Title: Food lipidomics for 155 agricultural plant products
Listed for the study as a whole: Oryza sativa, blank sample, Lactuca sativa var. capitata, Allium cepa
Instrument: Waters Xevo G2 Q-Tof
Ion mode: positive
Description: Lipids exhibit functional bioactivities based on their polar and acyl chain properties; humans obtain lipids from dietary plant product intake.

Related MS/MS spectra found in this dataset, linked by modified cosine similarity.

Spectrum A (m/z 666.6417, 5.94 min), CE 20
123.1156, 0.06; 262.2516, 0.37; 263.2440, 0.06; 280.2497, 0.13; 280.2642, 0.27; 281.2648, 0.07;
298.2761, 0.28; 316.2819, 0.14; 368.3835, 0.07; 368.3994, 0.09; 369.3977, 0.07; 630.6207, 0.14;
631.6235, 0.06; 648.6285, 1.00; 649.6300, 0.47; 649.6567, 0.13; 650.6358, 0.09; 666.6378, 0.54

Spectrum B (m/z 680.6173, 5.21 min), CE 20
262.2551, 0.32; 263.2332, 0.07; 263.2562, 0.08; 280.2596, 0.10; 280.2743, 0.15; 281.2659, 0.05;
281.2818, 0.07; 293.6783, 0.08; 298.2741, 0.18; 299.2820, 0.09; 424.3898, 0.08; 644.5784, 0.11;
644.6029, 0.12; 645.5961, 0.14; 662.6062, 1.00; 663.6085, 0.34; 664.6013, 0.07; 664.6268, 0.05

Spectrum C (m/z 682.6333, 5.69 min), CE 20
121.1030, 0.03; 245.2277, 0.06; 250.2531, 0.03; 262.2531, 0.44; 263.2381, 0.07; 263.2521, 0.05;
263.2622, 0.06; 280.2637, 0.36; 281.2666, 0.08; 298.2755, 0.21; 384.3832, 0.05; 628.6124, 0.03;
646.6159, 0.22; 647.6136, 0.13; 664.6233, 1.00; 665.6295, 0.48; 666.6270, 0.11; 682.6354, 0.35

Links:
C vs A: delta m/z 15.9917, +O
C vs B: delta m/z 2.0161, +H2

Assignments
C: C42H84NO5+; most likely C42H83NO5 as [M+H]+. No structure assigned. Likely class: Sphingolipids.
A: Ion formula C42H84NO4+; adduct and structure open. Likely class: Sphingolipids.
B: C42H82NO5+; most likely C42H81NO5 as [M+H]+. No structure assigned.
